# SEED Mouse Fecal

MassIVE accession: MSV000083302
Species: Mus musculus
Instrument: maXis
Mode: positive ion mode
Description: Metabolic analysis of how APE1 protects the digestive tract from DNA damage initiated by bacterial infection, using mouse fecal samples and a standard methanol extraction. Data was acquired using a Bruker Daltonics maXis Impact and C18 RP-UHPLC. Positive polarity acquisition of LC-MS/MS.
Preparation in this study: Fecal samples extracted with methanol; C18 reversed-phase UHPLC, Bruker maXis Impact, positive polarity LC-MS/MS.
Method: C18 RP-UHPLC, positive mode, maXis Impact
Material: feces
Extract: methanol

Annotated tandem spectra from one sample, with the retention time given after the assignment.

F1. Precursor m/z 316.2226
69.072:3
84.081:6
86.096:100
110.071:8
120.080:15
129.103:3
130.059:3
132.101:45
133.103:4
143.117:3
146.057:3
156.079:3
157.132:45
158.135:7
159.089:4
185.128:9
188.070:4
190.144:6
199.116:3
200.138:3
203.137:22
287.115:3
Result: Likely formula C15H29N3O4 ([M+H]+, ion C15H30N3O4+). It comes off at 3.22 min.
Fragment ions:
203.137 = C9H19N2O3+
190.144 = C9H20NO3+
185.128 = C9H17N2O2+
157.132 = C8H17N2O+
132.101 = C6H14NO2+
120.080 = C8H10N+
110.071 = C5H8N3+
86.096 = C5H12N+
84.081 = C5H10N+
Ranked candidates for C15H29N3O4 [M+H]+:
Leu-Ala-Leu, CC(C)CC(N)C(=O)NC(C)C(=O)NC(CC(C)C)C(=O)O 0.13
other 0.87

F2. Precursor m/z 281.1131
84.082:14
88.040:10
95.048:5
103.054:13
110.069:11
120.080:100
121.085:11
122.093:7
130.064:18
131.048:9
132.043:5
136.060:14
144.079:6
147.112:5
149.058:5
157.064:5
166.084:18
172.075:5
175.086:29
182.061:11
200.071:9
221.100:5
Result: [M+H]+ of C13H16N2O5. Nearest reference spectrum Asp-Phe, NC(CC(=O)O)C(O)=NC(Cc1ccccc1)C(=O)O; the fit is partial, so an isomer is as likely. Belongs to Organic acids and derivatives / Carboxylic acids and derivatives. It comes off at 1.38 min.
Fragment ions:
200.071 = C12H10NO2+ (CH7NO3 lost)
182.061 = C12H8NO+ (CH9NO4 lost)
175.086 = C10H11N2O+
172.075 = C11H10NO+
166.084 = C9H12NO2+
157.064 = C11H9O+
149.058 = C9H9O2+
144.079 = C10H10N+
131.048 = C9H7O+
130.064 = C9H8N+
120.080 = C8H10N+
103.054 = C8H7+
88.040 = C3H6NO2+

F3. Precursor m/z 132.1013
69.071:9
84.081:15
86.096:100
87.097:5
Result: Ion formula C6H14NO2+; adduct and structure open. Class: Carboxylic acids and derivatives. Possibly formed in the source. It comes off at 0.39 min.
Fragment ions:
86.096 = C5H12N+ (CH2O2 lost)
84.081 = C5H10N+ (CH4O2 lost)
69.071 = C5H9+ (CH5NO2 lost)

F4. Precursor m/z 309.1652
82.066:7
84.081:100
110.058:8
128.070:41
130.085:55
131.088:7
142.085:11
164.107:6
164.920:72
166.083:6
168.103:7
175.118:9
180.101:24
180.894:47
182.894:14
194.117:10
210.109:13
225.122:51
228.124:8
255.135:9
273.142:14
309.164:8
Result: Likely formula C12H24N2O7 ([M+H]+, ion C12H25N2O7+). It comes off at 0.23 min.
Fragment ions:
309.164 = C12H25N2O7+ precursor
273.142 = C12H21N2O5+ (2 H2O lost)
255.135 = C12H19N2O4+ (3 H2O lost)
228.124 = C11H18NO4+ (CH7NO3 lost)
225.122 = C11H17N2O3+ (CH8O4 lost)
194.117 = C11H16NO2+
180.101 = C10H14NO2+
168.103 = C9H14NO2+
164.107 = C10H14NO+
142.085 = C7H12NO2+
130.085 = C6H12NO2+
128.070 = C6H10NO2+
110.058 = C6H8NO+
84.081 = C5H10N+
82.066 = C5H8N+
Ranked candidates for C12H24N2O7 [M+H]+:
fructosyl-lysine, NC(CCCCNCC(=O)C(O)C(O)C(O)CO)C(=O)O 0.45
NC(CCCCNC(C=O)C(O)C(O)C(O)CO)C(=O)O 0.04
other 0.51

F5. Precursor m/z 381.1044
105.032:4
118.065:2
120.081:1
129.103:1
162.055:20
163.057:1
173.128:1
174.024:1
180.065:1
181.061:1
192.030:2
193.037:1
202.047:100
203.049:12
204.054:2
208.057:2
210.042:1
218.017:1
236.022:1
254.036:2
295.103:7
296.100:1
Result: Ion formula C18H18N2NaO6+; adduct and structure open. Class: Benzene and substituted derivatives. It comes off at 2.03 min.
Fragment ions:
295.103 = C15H16N2NaO3+ (C3H2O3 lost)
202.047 = C9H9NNaO3+
162.055 = C9H8NO2+

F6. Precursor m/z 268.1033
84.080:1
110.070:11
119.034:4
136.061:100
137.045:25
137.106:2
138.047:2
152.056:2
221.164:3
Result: [M+H]+ of C10H13N5O4: Adenosine, Nc1ncnc2c1ncn2C1OC(CO)C(O)C1O. Class: Purine nucleosides. It comes off at 0.40 min.
Fragment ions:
137.045 = C5H5N4O+
136.061 = C5H6N5+ protonated adenine
110.070 = C5H8N3+
Ranked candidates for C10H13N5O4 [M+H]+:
Adenosine, Nc1ncnc2c1ncn2C1OC(CO)C(O)C1O 0.91
other 0.09

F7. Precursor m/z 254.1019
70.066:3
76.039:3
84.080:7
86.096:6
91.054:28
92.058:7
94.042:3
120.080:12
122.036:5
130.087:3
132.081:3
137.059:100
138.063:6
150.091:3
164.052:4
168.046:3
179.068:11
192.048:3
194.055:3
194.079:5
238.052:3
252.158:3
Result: Likely formula C12H15NO5 ([M+H]+, ion C12H16NO5+). It comes off at 2.56 min.
Fragment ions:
194.079 = C10H12NO3+ (C2H4O2 lost)
179.068 = C10H11O3+ (C2H5NO2 lost)
137.059 = C8H9O2+
120.080 = C8H10N+
91.054 = C7H7+
86.096 = C5H12N+
84.080 = C5H10N+

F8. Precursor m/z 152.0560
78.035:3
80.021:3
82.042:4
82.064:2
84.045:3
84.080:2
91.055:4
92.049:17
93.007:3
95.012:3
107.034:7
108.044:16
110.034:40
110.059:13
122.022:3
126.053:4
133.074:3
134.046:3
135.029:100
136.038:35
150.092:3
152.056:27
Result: Ion formula C5H6N5O+; adduct and structure open. It comes off at 0.44 min.
Fragment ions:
152.056 = C5H6N5O+ precursor
135.029 = C5H3N4O+ (NH3 lost)
110.034 = C4H4N3O+ (CH2N2 lost)
107.034 = C4H3N4+ (CH3NO lost)

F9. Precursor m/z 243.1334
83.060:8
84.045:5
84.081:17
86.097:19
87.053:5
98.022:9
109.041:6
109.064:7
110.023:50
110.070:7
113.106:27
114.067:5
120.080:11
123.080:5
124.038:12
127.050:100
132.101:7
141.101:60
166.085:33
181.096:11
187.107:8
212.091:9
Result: Ion formula C11H19N2O4+; adduct and structure open. Class: Carboxylic acids and derivatives. It comes off at 0.75 min.
Fragment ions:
212.091 = C10H14NO4+ (CH5N lost)
187.107 = C8H15N2O3+ (C3H4O lost)
181.096 = C9H13N2O2+ (C2H6O2 lost)
166.085 = C9H12NO2+ (C2H7NO2 lost)
141.101 = C7H13N2O+
132.101 = C6H14NO2+
127.050 = C5H7N2O2+
124.038 = C6H6NO2+
123.080 = C8H11O+
120.080 = C8H10N+
113.106 = C6H13N2+
110.023 = C5H4NO2+
109.064 = C7H9O+
109.041 = C5H5N2O+
98.022 = C4H4NO2+
86.097 = C5H12N+
84.081 = C5H10N+
84.045 = C4H6NO+
83.060 = C4H7N2+

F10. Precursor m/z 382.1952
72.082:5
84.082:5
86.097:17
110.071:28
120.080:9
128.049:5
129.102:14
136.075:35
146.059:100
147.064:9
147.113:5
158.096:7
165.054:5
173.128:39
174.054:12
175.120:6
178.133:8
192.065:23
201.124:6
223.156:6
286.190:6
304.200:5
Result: Likely formula C18H27N3O6 ([M+H]+, ion C18H28N3O6+). It comes off at 2.83 min.
Fragment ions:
304.200 = C17H26N3O2+ (CH2O4 lost)
286.190 = C17H24N3O+ (CH4O5 lost)
201.124 = C9H17N2O3+
192.065 = C10H10NO3+
178.133 = C10H16N3+
174.054 = C10H8NO2+
173.128 = C8H17N2O2+
165.054 = C9H9O3+
158.096 = C11H12N+
147.113 = C6H15N2O2+
146.059 = C9H8NO+
136.075 = C8H10NO+
129.102 = C6H13N2O+
128.049 = C9H6N+
120.080 = C8H10N+
110.071 = C5H8N3+
86.097 = C5H12N+
84.082 = C5H10N+
72.082 = C4H10N+

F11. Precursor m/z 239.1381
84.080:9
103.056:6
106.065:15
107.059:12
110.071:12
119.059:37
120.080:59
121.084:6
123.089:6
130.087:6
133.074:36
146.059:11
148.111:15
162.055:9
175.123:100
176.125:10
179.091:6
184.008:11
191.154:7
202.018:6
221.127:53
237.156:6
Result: Likely formula C12H18N2O3 ([M+H]+, ion C12H19N2O3+). Class: Carboxylic acids and derivatives. It comes off at 2.85 min.
Fragment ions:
221.127 = C12H17N2O2+ (H2O lost)
175.123 = C11H15N2+ (CH2O2 + H2O lost)
162.055 = C9H8NO2+ (C3H11NO lost)
148.111 = C10H14N+ (C2H5NO3 lost)
146.059 = C9H8NO+ (C3H11NO2 lost)
133.074 = C8H9N2+
130.087 = C6H12NO2+
120.080 = C8H10N+
119.059 = C7H7N2+
107.059 = C6H7N2+
106.065 = C7H8N+
103.056 = C8H7+
84.080 = C5H10N+

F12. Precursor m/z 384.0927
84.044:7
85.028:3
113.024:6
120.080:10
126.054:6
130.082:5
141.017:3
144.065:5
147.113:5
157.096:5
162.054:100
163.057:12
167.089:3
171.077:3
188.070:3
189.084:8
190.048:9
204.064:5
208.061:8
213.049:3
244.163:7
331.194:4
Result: Likely formula C16H17NO10 ([M+H]+, ion C16H18NO10+). Class: Organooxygen compounds. It comes off at 2.17 min.
Fragment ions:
208.061 = C10H10NO4+
204.064 = C11H10NO3+
190.048 = C10H8NO3+
162.054 = C9H8NO2+
144.065 = C6H10NO3+
126.054 = C6H8NO2+
120.080 = C8H10N+
113.024 = C5H5O3+
84.044 = C4H6NO+

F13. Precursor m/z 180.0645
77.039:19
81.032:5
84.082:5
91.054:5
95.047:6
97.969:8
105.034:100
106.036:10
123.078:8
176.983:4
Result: Ion formula C9H10NO3+; adduct and structure open. Class: Benzene and substituted derivatives. It comes off at 1.87 min.
Fragment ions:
105.034 = C7H5O+ (C2H5NO2 lost)
95.047 = C6H7O+ (C3H3NO2 lost)
91.054 = C7H7+ (C2H3NO3 lost)
81.032 = C5H5O+ (C4H5NO2 lost)
77.039 = C6H5+

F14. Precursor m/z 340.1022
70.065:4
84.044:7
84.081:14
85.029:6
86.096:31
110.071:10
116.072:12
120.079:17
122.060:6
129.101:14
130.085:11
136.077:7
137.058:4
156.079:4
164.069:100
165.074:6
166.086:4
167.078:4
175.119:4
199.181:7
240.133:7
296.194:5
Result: Likely formula C15H17NO8 ([M+H]+, ion C15H18NO8+). Class: Organooxygen compounds. It comes off at 2.93 min.
Fragment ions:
164.069 = C9H10NO2+
130.085 = C6H12NO2+
122.060 = C7H8NO+
120.079 = C8H10N+
116.072 = C5H10NO2+
86.096 = C5H12N+
85.029 = C4H5O2+
84.081 = C5H10N+
84.044 = C4H6NO+

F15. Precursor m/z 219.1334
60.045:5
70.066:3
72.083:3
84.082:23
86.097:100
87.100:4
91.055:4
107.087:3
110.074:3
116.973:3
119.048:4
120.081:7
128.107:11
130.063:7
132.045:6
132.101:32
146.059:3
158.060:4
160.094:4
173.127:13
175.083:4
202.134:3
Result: Likely formula C9H18N2O4 ([M+H]+, ion C9H19N2O4+). Class: Carboxylic acids and derivatives. It comes off at 0.66 min.
Fragment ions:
173.127 = C8H17N2O2+ (CH2O2 lost)
132.101 = C6H14NO2+ (C3H5NO2 lost)
130.063 = C9H8N+ (H11NO4 lost)
128.107 = C7H14NO+ (C2H5NO3 lost)
120.081 = C8H10N+ (CH9NO4 lost)
119.048 = C8H7O+
86.097 = C5H12N+
84.082 = C5H10N+
60.045 = C2H6NO+
Ranked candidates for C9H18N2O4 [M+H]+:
Serylleucine, CC(C)CC(NC(=O)C(N)CO)C(=O)O 0.30
Ser-Ile, CCC(C)C(NC(=O)C(N)CO)C(=O)O 0.06
other 0.64

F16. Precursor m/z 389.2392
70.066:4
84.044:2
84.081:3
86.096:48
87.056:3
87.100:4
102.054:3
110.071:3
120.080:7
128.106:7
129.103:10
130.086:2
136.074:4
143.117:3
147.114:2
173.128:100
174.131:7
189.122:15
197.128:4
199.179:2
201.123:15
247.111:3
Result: Likely formula C17H32N4O6 ([M+H]+, ion C17H33N4O6+). Class: Polypeptides. It comes off at 3.09 min.
Fragment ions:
201.123 = C9H17N2O3+
189.122 = C8H17N2O3+
173.128 = C8H17N2O2+
129.103 = C6H13N2O+
128.106 = C7H14NO+
120.080 = C8H10N+
86.096 = C5H12N+
Ranked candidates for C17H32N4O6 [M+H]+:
CC(C)CC(NC(=O)C(N)CO)C(=O)NC(CC(C)C)C(=O)NCC(=O)O (in silico) 0.12
CCC(C)C(NC(=O)C(N)CO)C(=O)NC(CC(C)C)C(=O)NCC(=O)O (in silico) 0.03
other 0.85

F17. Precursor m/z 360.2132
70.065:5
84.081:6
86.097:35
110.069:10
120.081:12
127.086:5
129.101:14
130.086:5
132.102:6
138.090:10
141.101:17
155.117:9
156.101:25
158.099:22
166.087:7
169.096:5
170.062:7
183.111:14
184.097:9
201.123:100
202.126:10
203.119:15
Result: Likely formula C16H29N3O6 ([M+H]+, ion C16H30N3O6+). Class: Polypeptides. It comes off at 3.31 min.
Fragment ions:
201.123 = C9H17N2O3+
184.097 = C9H14NO3+
183.111 = C9H15N2O2+
169.096 = C8H13N2O2+
166.087 = C9H12NO2+
156.101 = C8H14NO2+
155.117 = C8H15N2O+
141.101 = C7H13N2O+
138.090 = C8H12NO+
132.102 = C6H14NO2+
130.086 = C6H12NO2+
129.101 = C6H13N2O+
127.086 = C6H11N2O+
120.081 = C8H10N+
110.069 = C5H8N3+
86.097 = C5H12N+
84.081 = C5H10N+
70.065 = C4H8N+
